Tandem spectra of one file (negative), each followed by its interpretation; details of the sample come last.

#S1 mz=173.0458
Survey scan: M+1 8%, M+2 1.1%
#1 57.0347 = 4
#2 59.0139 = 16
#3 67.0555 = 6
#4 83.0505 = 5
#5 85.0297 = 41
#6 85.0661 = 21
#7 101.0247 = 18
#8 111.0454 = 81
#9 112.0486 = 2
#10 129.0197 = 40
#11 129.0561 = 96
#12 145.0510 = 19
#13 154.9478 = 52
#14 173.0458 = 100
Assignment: Likely formula C7H10O5 ([M-H]-, ion C7H9O5-). (p = 0.99). RT = 115 s Collision energy 30.
Ranked candidates for C7H10O5 [M-H]-: 2-Oxoheptanedioic acid, O=C(O)CCCCC(=O)C(=O)O: 30%; C=C(C(=O)O)C(O)CCC(=O)O (in silico): 5%; 2-(2-oxoethyl)pentanedioic acid, O=CCC(CCC(=O)O)C(=O)O: 4%; O=C(O)CCC1OC(=O)CC1O (in silico): 3%; not listed: 58%
Fragment ions: 57.0347 = C3H5O- (C4H4O4 lost); 59.0139 = C2H3O2- (C5H6O3 lost); 67.0555 = C5H7- (C2H2O5 lost); 83.0505 = C5H7O- (C2H2O4 lost); 85.0297 = C4H5O2- (C3H4O3 lost); 85.0661 = C5H9O- (C2O4 lost); 101.0247 = C4H5O3- (C3H4O2 lost); 111.0454 = C6H7O2- (CH2O3 lost); 129.0197 = C5H5O4- (C2H4O lost); 129.0561 = C6H9O3- (CO2 lost); 145.0510 = C6H9O4- (CO lost); 173.0458 = C7H9O5- precursor

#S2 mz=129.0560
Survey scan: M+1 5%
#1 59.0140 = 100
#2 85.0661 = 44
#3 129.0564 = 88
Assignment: Ion formula C6H9O3-; adduct and structure open. (p = 1.00). RT = 115 s Collision energy 30.
Fragment ions: 59.0140 = C2H3O2- (C4H6O lost); 85.0661 = C5H9O- (CO2 lost); 129.0564 = C6H9O3- precursor

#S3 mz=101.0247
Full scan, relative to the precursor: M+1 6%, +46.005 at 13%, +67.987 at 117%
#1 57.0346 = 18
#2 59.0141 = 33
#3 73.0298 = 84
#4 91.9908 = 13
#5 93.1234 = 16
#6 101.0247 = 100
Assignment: Ion formula C4H5O3-; adduct and structure open. (p = 0.99). RT = 115 s Collision energy 30.
Fragment ions: 57.0346 = C3H5O- (CO2 lost); 59.0141 = C2H3O2- (C2H2O lost); 73.0298 = C3H5O2- (CO lost); 101.0247 = C4H5O3- precursor

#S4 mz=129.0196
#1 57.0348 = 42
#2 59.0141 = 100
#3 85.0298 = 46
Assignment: Likely formula C5H6O4 ([M-H]-, ion C5H5O4-). (p = 0.91). RT = 116 s Collision energy 30.
Ranked candidates for C5H6O4 [M-H]-: Acetylpyruvic acid, CC(=O)CC(=O)C(=O)O: 21%; 5-ethyl-1,3-dioxolane-2,4-dione, CCC1OC(=O)OC1=O: 9%; not listed: 70%
Fragment ions: 57.0348 = C3H5O- (C2O3 lost); 59.0141 = C2H3O2- (C3H2O2 lost); 85.0298 = C4H5O2- (CO2 lost)

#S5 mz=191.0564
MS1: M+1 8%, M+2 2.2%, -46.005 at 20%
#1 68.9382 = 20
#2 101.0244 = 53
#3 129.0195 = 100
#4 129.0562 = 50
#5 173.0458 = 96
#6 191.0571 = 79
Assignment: Ion formula C7H11O6-; adduct and structure open. (p = 1.00). RT = 116 s Collision energy 30.
Fragment ions: 101.0244 = C4H5O3- (C3H6O3 lost); 129.0195 = C5H5O4- (C2H6O2 lost); 129.0562 = C6H9O3- (CH2O3 lost); 173.0458 = C7H9O5- (H2O lost); 191.0571 = C7H11O6- precursor

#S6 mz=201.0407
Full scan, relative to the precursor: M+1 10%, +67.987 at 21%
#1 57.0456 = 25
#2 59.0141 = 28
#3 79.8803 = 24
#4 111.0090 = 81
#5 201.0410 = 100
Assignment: Ion formula C8H9O6-; adduct and structure open. (p = 0.90). RT = 118 s Collision energy 30.
Ranked candidates for C8H10O6 [M-H]-: 2-(1,2-dihydroxypropyl)-1,3-dioxepine-4,7-dione, CC(O)C(O)C1OC(=O)C=CC(=O)O1: 26%; [5-(2-hydroxyethyl)-2-oxo-1,3-dioxol-4-yl]methyl acetate, CC(=O)OCc1oc(=O)oc1CCO: 11%; CC(=O)OC1C=COC(C(=O)O)C1O: 11%; 2-[2-(2-ethoxy-2-oxoethyl)-3-oxooxiran-2-yl]acetic acid, CCOC(=O)CC1(CC(=O)O)OC1=O: 10%; not listed: 42%
Fragment ions: 59.0141 = C2H3O2- (C6H6O4 lost); 111.0090 = C5H3O3- (C3H6O3 lost); 201.0410 = C8H9O6- precursor

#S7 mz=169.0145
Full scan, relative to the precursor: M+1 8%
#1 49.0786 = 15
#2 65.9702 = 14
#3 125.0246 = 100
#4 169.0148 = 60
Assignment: Likely formula C7H6O5 ([M-H]-, ion C7H5O5-). (p = 0.95). RT = 118 s Collision energy 30.
Ranked candidates for C7H6O5 [M-H]-: Phloroglucinol carboxylic acid, O=C(O)c1c(O)cc(O)cc1O: 30%; Gallic acid, O=C(O)c1cc(O)c(O)c(O)c1: 10%; not listed: 60%
Fragment ions: 125.0246 = C6H5O3- (CO2 lost); 169.0148 = C7H5O5- precursor

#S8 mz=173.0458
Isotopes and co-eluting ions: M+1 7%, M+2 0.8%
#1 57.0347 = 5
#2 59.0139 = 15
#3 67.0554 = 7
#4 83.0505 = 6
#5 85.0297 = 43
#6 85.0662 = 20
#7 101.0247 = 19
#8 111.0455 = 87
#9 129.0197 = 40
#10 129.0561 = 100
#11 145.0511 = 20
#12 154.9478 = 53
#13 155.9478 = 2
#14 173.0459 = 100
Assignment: Likely formula C7H10O5 ([M-H]-, ion C7H9O5-). (p = 0.99). RT = 119 s Collision energy 30.
Ranked candidates for C7H10O5 [M-H]-: 2-Oxoheptanedioic acid, O=C(O)CCCCC(=O)C(=O)O: 30%; C=C(C(=O)O)C(O)CCC(=O)O (in silico): 5%; 2-(2-oxoethyl)pentanedioic acid, O=CCC(CCC(=O)O)C(=O)O: 4%; O=C(O)CCC1OC(=O)CC1O (in silico): 3%; not listed: 58%
Fragment ions: 57.0347 = C3H5O- (C4H4O4 lost); 59.0139 = C2H3O2- (C5H6O3 lost); 67.0554 = C5H7- (C2H2O5 lost); 83.0505 = C5H7O- (C2H2O4 lost); 85.0297 = C4H5O2- (C3H4O3 lost); 85.0662 = C5H9O- (C2O4 lost); 101.0247 = C4H5O3- (C3H4O2 lost); 111.0455 = C6H7O2- (CH2O3 lost); 129.0197 = C5H5O4- (C2H4O lost); 129.0561 = C6H9O3- (CO2 lost); 145.0511 = C6H9O4- (CO lost); 173.0459 = C7H9O5- precursor

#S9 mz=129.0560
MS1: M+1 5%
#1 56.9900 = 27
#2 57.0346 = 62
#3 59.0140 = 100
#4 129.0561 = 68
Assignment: Ion formula C6H9O3-; adduct and structure open. (p = 1.00). RT = 119 s Collision energy 30.
Fragment ions: 57.0346 = C3H5O- (C3H4O2 lost); 59.0140 = C2H3O2- (C4H6O lost); 129.0561 = C6H9O3- precursor

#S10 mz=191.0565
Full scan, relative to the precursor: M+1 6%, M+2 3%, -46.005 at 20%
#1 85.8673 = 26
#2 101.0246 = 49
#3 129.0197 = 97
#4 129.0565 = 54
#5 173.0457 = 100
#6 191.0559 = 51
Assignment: Ion formula C7H11O6-; adduct and structure open. (p = 1.00). RT = 121 s Collision energy 30.
Fragment ions: 101.0246 = C4H5O3- (C3H6O3 lost); 129.0197 = C5H5O4- (C2H6O2 lost); 129.0565 = C6H9O3- (CH2O3 lost); 173.0457 = C7H9O5- (H2O lost); 191.0559 = C7H11O6- precursor

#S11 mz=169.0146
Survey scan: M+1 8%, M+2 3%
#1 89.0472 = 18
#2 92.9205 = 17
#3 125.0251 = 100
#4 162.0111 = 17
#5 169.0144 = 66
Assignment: Likely formula C7H6O5 ([M-H]-, ion C7H5O5-). (p = 0.96). RT = 123 s Collision energy 30.
Ranked candidates for C7H6O5 [M-H]-: Phloroglucinol carboxylic acid, O=C(O)c1c(O)cc(O)cc1O: 30%; Gallic acid, O=C(O)c1cc(O)c(O)c(O)c1: 11%; not listed: 59%
Fragment ions: 125.0251 = C6H5O3- (CO2 lost); 169.0144 = C7H5O5- precursor

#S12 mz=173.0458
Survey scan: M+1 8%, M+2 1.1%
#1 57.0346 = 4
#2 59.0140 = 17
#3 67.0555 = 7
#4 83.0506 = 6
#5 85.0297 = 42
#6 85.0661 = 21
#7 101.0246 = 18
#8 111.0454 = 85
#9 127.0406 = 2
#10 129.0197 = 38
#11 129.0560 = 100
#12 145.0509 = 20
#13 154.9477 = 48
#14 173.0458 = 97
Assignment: Likely formula C7H10O5 ([M-H]-, ion C7H9O5-). (p = 0.99). RT = 123 s Collision energy 30.
Ranked candidates for C7H10O5 [M-H]-: 2-Oxoheptanedioic acid, O=C(O)CCCCC(=O)C(=O)O: 30%; C=C(C(=O)O)C(O)CCC(=O)O (in silico): 5%; 2-(2-oxoethyl)pentanedioic acid, O=CCC(CCC(=O)O)C(=O)O: 4%; O=C(O)CCC1OC(=O)CC1O (in silico): 3%; not listed: 58%
Fragment ions: 57.0346 = C3H5O- (C4H4O4 lost); 59.0140 = C2H3O2- (C5H6O3 lost); 67.0555 = C5H7- (C2H2O5 lost); 83.0506 = C5H7O- (C2H2O4 lost); 85.0297 = C4H5O2- (C3H4O3 lost); 85.0661 = C5H9O- (C2O4 lost); 101.0246 = C4H5O3- (C3H4O2 lost); 111.0454 = C6H7O2- (CH2O3 lost); 129.0197 = C5H5O4- (C2H4O lost); 129.0560 = C6H9O3- (CO2 lost); 145.0509 = C6H9O4- (CO lost); 173.0458 = C7H9O5- precursor

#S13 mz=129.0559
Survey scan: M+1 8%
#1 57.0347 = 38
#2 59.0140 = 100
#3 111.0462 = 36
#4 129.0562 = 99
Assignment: Ion formula C6H9O3-; adduct and structure open. (p = 0.92). RT = 123 s Collision energy 30.
Fragment ions: 57.0347 = C3H5O- (C3H4O2 lost); 59.0140 = C2H3O2- (C4H6O lost); 111.0462 = C6H7O2- (H2O lost); 129.0562 = C6H9O3- precursor

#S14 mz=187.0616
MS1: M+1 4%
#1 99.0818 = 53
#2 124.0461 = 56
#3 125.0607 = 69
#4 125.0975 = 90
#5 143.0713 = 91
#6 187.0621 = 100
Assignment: Likely formula C8H12O5 ([M-H]-, ion C8H11O5-). (p = 0.95). RT = 124 s Collision energy 30.
Fragment ions: 99.0818 = C6H11O- (C2O4 lost); 125.0607 = C7H9O2- (CH2O3 lost); 143.0713 = C7H11O3- (CO2 lost); 187.0621 = C8H11O5- precursor

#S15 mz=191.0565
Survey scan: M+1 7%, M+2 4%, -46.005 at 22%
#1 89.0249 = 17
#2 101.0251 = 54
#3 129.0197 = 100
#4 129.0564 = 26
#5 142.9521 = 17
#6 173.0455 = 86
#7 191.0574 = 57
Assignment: Ion formula C7H11O6-; adduct and structure open. (p = 1.00). RT = 125 s Collision energy 30.
Fragment ions: 89.0249 = C3H5O3- (C4H6O3 lost); 101.0251 = C4H5O3- (C3H6O3 lost); 129.0197 = C5H5O4- (C2H6O2 lost); 129.0564 = C6H9O3- (CH2O3 lost); 173.0455 = C7H9O5- (H2O lost); 191.0574 = C7H11O6- precursor

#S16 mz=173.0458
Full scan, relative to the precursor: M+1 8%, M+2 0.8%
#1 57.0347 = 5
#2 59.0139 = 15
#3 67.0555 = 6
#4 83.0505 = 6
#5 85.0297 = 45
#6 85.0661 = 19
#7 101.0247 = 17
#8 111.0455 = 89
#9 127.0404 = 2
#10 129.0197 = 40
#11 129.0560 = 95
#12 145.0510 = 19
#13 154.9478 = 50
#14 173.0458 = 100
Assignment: Likely formula C7H10O5 ([M-H]-, ion C7H9O5-). (p = 0.99). RT = 127 s Collision energy 30.
Ranked candidates for C7H10O5 [M-H]-: 2-Oxoheptanedioic acid, O=C(O)CCCCC(=O)C(=O)O: 30%; C=C(C(=O)O)C(O)CCC(=O)O (in silico): 5%; 2-(2-oxoethyl)pentanedioic acid, O=CCC(CCC(=O)O)C(=O)O: 4%; O=C(O)CCC1OC(=O)CC1O (in silico): 3%; not listed: 58%
Fragment ions: 57.0347 = C3H5O- (C4H4O4 lost); 59.0139 = C2H3O2- (C5H6O3 lost); 67.0555 = C5H7- (C2H2O5 lost); 83.0505 = C5H7O- (C2H2O4 lost); 85.0297 = C4H5O2- (C3H4O3 lost); 85.0661 = C5H9O- (C2O4 lost); 101.0247 = C4H5O3- (C3H4O2 lost); 111.0455 = C6H7O2- (CH2O3 lost); 129.0197 = C5H5O4- (C2H4O lost); 129.0560 = C6H9O3- (CO2 lost); 145.0510 = C6H9O4- (CO lost); 173.0458 = C7H9O5- precursor

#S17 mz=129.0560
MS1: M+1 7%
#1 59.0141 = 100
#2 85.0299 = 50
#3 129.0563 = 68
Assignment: Ion formula C6H9O3-; adduct and structure open. (p = 1.00). RT = 128 s Collision energy 30.
Fragment ions: 59.0141 = C2H3O2- (C4H6O lost); 85.0299 = C4H5O2- (C2H4O lost); 129.0563 = C6H9O3- precursor

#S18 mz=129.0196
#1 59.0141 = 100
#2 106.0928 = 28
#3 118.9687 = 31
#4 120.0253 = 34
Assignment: Ion formula C5H5O4-; adduct and structure open. (p = 0.98). RT = 128 s Collision energy 30.
Fragment ions: 59.0141 = C2H3O2- (C3H2O2 lost)

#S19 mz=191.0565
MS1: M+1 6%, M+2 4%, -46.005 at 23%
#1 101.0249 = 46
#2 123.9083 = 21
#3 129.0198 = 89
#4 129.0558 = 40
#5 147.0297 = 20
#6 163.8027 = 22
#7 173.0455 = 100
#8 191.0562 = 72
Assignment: Ion formula C7H11O6-; adduct and structure open. (p = 1.00). RT = 129 s Collision energy 30.
Fragment ions: 101.0249 = C4H5O3- (C3H6O3 lost); 129.0198 = C5H5O4- (C2H6O2 lost); 129.0558 = C6H9O3- (CH2O3 lost); 147.0297 = C5H7O5- (C2H4O lost); 173.0455 = C7H9O5- (H2O lost); 191.0562 = C7H11O6- precursor

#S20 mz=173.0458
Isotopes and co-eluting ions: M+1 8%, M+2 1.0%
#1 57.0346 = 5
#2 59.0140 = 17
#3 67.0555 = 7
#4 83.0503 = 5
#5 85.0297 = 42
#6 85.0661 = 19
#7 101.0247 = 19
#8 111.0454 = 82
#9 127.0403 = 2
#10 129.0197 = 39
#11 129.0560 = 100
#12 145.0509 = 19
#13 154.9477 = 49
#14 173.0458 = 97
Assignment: Likely formula C7H10O5 ([M-H]-, ion C7H9O5-). (p = 0.99). RT = 131 s Collision energy 30.
Ranked candidates for C7H10O5 [M-H]-: 2-Oxoheptanedioic acid, O=C(O)CCCCC(=O)C(=O)O: 30%; C=C(C(=O)O)C(O)CCC(=O)O (in silico): 5%; 2-(2-oxoethyl)pentanedioic acid, O=CCC(CCC(=O)O)C(=O)O: 4%; O=C(O)CCC1OC(=O)CC1O (in silico): 3%; not listed: 58%
Fragment ions: 57.0346 = C3H5O- (C4H4O4 lost); 59.0140 = C2H3O2- (C5H6O3 lost); 67.0555 = C5H7- (C2H2O5 lost); 83.0503 = C5H7O- (C2H2O4 lost); 85.0297 = C4H5O2- (C3H4O3 lost); 85.0661 = C5H9O- (C2O4 lost); 101.0247 = C4H5O3- (C3H4O2 lost); 111.0454 = C6H7O2- (CH2O3 lost); 129.0197 = C5H5O4- (C2H4O lost); 129.0560 = C6H9O3- (CO2 lost); 145.0509 = C6H9O4- (CO lost); 173.0458 = C7H9O5- precursor

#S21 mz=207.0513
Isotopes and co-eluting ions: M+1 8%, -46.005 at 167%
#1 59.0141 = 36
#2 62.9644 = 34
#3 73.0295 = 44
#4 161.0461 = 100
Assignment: Ion formula C7H11O7-; adduct and structure open. (p = 0.99). RT = 132 s Collision energy 30.
Fragment ions: 59.0141 = C2H3O2- (C5H8O5 lost); 73.0295 = C3H5O2- (C4H6O5 lost); 161.0461 = C6H9O5- (CH2O2 lost)

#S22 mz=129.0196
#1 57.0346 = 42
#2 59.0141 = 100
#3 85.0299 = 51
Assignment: Likely formula C5H6O4 ([M-H]-, ion C5H5O4-). (p = 0.91). RT = 133 s Collision energy 30.
Ranked candidates for C5H6O4 [M-H]-: Acetylpyruvic acid, CC(=O)CC(=O)C(=O)O: 21%; 3,4-dioxopentanoic acid, CC(=O)C(=O)CC(=O)O: 10%; not listed: 69%
Fragment ions: 57.0346 = C3H5O- (C2O3 lost); 59.0141 = C2H3O2- (C3H2O2 lost); 85.0299 = C4H5O2- (CO2 lost)

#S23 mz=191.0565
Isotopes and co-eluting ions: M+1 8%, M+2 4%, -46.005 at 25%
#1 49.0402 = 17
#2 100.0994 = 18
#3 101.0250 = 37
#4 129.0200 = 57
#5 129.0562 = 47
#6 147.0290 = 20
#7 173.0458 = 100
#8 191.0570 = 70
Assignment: Ion formula C7H11O6-; adduct and structure open. (p = 1.00). RT = 133 s Collision energy 30.
Fragment ions: 101.0250 = C4H5O3- (C3H6O3 lost); 129.0200 = C5H5O4- (C2H6O2 lost); 129.0562 = C6H9O3- (CH2O3 lost); 173.0458 = C7H9O5- (H2O lost); 191.0570 = C7H11O6- precursor

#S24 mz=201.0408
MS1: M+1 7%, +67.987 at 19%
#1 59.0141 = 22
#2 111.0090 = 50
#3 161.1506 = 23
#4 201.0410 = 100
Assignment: Ion formula C8H9O6-; adduct and structure open. (p = 0.95). RT = 135 s Collision energy 30.
Ranked candidates for C8H10O6 [M-H]-: [5-(2-hydroxyethyl)-2-oxo-1,3-dioxol-4-yl]methyl acetate, CC(=O)OCc1oc(=O)oc1CCO: 14%; CC12OC3=C(O)C(O1)C(CO)OC3O2: 4%; not listed: 82%
Fragment ions: 59.0141 = C2H3O2- (C6H6O4 lost); 111.0090 = C5H3O3- (C3H6O3 lost); 201.0410 = C8H9O6- precursor

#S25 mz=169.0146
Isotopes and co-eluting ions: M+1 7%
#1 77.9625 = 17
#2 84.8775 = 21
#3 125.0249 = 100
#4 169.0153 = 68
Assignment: Likely formula C7H6O5 ([M-H]-, ion C7H5O5-). (p = 0.92). RT = 135 s Collision energy 30.
Ranked candidates for C7H6O5 [M-H]-: Phloroglucinol carboxylic acid, O=C(O)c1c(O)cc(O)cc1O: 30%; Gallic acid, O=C(O)c1cc(O)c(O)c(O)c1: 10%; 2-methyl-4,6-dioxopyran-3-carboxylic acid, CC1=C(C(=O)O)C(=O)CC(=O)O1: 3%; not listed: 57%
Fragment ions: 125.0249 = C6H5O3- (CO2 lost); 169.0153 = C7H5O5- precursor

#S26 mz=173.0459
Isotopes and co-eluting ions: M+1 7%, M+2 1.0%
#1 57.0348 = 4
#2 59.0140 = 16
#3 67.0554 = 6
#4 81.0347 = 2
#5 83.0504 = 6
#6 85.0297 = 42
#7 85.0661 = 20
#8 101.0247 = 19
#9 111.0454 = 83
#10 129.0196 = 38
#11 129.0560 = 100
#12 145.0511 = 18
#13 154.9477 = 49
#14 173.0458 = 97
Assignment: Likely formula C7H10O5 ([M-H]-, ion C7H9O5-). (p = 0.99). RT = 136 s Collision energy 30.
Ranked candidates for C7H10O5 [M-H]-: 2-Oxoheptanedioic acid, O=C(O)CCCCC(=O)C(=O)O: 30%; C=C(C(=O)O)C(O)CCC(=O)O (in silico): 5%; 2-(2-oxoethyl)pentanedioic acid, O=CCC(CCC(=O)O)C(=O)O: 4%; O=C(O)CCC1OC(=O)CC1O (in silico): 3%; not listed: 58%
Fragment ions: 59.0140 = C2H3O2- (C5H6O3 lost); 67.0554 = C5H7- (C2H2O5 lost); 83.0504 = C5H7O- (C2H2O4 lost); 85.0297 = C4H5O2- (C3H4O3 lost); 85.0661 = C5H9O- (C2O4 lost); 101.0247 = C4H5O3- (C3H4O2 lost); 111.0454 = C6H7O2- (CH2O3 lost); 129.0196 = C5H5O4- (C2H4O lost); 129.0560 = C6H9O3- (CO2 lost); 145.0511 = C6H9O4- (CO lost); 173.0458 = C7H9O5- precursor

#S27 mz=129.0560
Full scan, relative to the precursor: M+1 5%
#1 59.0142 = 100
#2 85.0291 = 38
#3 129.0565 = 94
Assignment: Ion formula C6H9O3-; adduct and structure open. (p = 1.00). RT = 136 s Collision energy 30.
Fragment ions: 59.0142 = C2H3O2- (C4H6O lost); 85.0291 = C4H5O2- (C2H4O lost); 129.0565 = C6H9O3- precursor

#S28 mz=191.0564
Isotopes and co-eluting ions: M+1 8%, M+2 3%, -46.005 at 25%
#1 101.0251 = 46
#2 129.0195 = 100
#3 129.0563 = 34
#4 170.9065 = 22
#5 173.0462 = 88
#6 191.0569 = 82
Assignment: Ion formula C7H11O6-; adduct and structure open. (p = 1.00). RT = 138 s Collision energy 30.
Fragment ions: 101.0251 = C4H5O3- (C3H6O3 lost); 129.0195 = C5H5O4- (C2H6O2 lost); 129.0563 = C6H9O3- (CH2O3 lost); 173.0462 = C7H9O5- (H2O lost); 191.0569 = C7H11O6- precursor

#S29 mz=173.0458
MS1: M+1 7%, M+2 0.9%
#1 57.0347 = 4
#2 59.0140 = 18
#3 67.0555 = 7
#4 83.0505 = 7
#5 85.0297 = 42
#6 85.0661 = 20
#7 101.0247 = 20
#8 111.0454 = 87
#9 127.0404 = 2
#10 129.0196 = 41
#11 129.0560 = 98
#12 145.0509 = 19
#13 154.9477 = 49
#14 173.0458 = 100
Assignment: Likely formula C7H10O5 ([M-H]-, ion C7H9O5-). (p = 0.99). RT = 140 s Collision energy 30.
Ranked candidates for C7H10O5 [M-H]-: 2-Oxoheptanedioic acid, O=C(O)CCCCC(=O)C(=O)O: 30%; C=C(C(=O)O)C(O)CCC(=O)O (in silico): 5%; 2-(2-oxoethyl)pentanedioic acid, O=CCC(CCC(=O)O)C(=O)O: 4%; O=C(O)CCC1OC(=O)CC1O (in silico): 3%; not listed: 58%
Fragment ions: 57.0347 = C3H5O- (C4H4O4 lost); 59.0140 = C2H3O2- (C5H6O3 lost); 67.0555 = C5H7- (C2H2O5 lost); 83.0505 = C5H7O- (C2H2O4 lost); 85.0297 = C4H5O2- (C3H4O3 lost); 85.0661 = C5H9O- (C2O4 lost); 101.0247 = C4H5O3- (C3H4O2 lost); 111.0454 = C6H7O2- (CH2O3 lost); 129.0196 = C5H5O4- (C2H4O lost); 129.0560 = C6H9O3- (CO2 lost); 145.0509 = C6H9O4- (CO lost); 173.0458 = C7H9O5- precursor

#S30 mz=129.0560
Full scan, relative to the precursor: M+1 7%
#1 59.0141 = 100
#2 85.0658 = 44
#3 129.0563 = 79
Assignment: Ion formula C6H9O3-; adduct and structure open. (p = 1.00). RT = 140 s Collision energy 30.
Fragment ions: 59.0141 = C2H3O2- (C4H6O lost); 85.0658 = C5H9O- (CO2 lost); 129.0563 = C6H9O3- precursor

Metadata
Acquired on: Thermo Orbitrap Exploris 120
Study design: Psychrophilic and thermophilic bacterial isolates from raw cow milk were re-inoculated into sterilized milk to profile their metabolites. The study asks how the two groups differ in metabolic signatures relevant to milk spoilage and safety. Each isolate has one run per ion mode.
Sample metadata: treatment: psychrophilic isolate inoculated, 6.5 C for 10 days; group: psychrophile; strain: isolate B61; material: sterilized milk culture; method: negative ion mode
Data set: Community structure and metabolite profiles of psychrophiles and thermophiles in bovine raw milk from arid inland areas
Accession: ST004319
